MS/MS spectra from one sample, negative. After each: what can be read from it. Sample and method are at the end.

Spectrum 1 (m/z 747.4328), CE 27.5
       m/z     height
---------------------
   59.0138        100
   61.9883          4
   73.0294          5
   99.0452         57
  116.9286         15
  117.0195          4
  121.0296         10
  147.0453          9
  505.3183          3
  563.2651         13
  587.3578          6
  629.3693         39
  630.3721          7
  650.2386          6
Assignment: The ion is C41H63O12-. Confidence 0.96.
Peak formulas, by exact mass: 629.3693 = C36H53O9-; 147.0453 = C9H7O2-; 121.0296 = C7H5O2-; 117.0195 = C4H5O4-; 99.0452 = C5H7O2-; 73.0294 = C3H5O2-; 59.0138 = C2H3O2-

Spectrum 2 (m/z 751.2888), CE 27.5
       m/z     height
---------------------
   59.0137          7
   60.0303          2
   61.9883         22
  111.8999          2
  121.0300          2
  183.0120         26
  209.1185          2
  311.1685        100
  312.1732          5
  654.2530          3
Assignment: Not annotated.

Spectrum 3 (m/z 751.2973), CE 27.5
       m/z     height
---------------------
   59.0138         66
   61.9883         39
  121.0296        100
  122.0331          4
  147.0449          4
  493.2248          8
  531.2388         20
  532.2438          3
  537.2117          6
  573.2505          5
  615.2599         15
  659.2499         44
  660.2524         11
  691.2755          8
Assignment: The ion is C40H47O14-. Confidence 0.93.
Peak formulas, by exact mass: 659.2499 = C37H39O11- loss of C3H8O3; 615.2599 = C36H39O9-; 573.2505 = C34H37O8-; 531.2388 = C32H35O7-; 493.2248 = C29H33O7-; 121.0296 = C7H5O2-; 59.0138 = C2H3O2-

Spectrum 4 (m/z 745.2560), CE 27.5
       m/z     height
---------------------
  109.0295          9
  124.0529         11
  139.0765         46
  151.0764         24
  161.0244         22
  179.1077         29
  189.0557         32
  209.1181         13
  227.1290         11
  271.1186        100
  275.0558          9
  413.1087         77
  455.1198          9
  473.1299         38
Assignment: Ion formula probably C33H45O19-. Confidence 0.82.
Peak formulas, by exact mass: 473.1299 = C20H25O13-; 455.1198 = C20H23O12-; 413.1087 = C18H21O11-; 271.1186 = C13H19O6-; 227.1290 = C12H19O4-; 209.1181 = C12H17O3-; 189.0557 = C11H9O3-; 179.1077 = C11H15O2-; 161.0244 = C9H5O3-; 151.0764 = C9H11O2-; 139.0765 = C8H11O2-; 124.0529 = C7H8O2-•; 109.0295 = C6H5O2-

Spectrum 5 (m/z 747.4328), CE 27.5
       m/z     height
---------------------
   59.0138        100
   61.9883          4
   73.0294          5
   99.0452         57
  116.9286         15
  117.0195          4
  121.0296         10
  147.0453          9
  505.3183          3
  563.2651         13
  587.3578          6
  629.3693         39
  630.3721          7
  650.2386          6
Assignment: The ion is C41H63O12-. Confidence 0.96.
Peak formulas, by exact mass: 629.3693 = C36H53O9-; 147.0453 = C9H7O2-; 121.0296 = C7H5O2-; 117.0195 = C4H5O4-; 99.0452 = C5H7O2-; 73.0294 = C3H5O2-; 59.0138 = C2H3O2-

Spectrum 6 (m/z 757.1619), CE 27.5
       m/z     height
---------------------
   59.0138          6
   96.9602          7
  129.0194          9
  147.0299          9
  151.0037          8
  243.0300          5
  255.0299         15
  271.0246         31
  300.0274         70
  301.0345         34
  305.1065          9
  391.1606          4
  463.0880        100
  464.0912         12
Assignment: Ion C35H33O19-, likely [M-H]- of C35H34O19; structure open. Confidence 0.96.
Peak formulas, by exact mass: 463.0880 = C21H19O12-; 300.0274 = C15H8O7-•; 243.0300 = C13H7O5-; 147.0299 = C5H7O5-; 129.0194 = C5H5O4-; 59.0138 = C2H3O2-

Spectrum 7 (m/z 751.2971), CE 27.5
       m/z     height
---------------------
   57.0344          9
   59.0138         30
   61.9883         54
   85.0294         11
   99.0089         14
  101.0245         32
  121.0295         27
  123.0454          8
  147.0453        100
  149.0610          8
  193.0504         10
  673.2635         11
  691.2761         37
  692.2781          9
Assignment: The ion is C40H47O14-. Confidence 0.95.
Peak formulas, by exact mass: 691.2761 = C38H43O12- loss of C2H4O2; 193.0504 = C10H9O4-; 149.0610 = C9H9O2-; 147.0453 = C9H7O2-; 123.0454 = C7H7O2-; 121.0295 = C7H5O2-; 101.0245 = C4H5O3-; 99.0089 = C4H3O3-; 85.0294 = C4H5O2-; 59.0138 = C2H3O2-; 57.0344 = C3H5O-

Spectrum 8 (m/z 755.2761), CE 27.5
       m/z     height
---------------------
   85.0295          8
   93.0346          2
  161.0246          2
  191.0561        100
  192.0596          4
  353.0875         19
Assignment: Not annotated.

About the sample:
Study organism: Melia azedarach
Acquired on: Q Exactive
Title: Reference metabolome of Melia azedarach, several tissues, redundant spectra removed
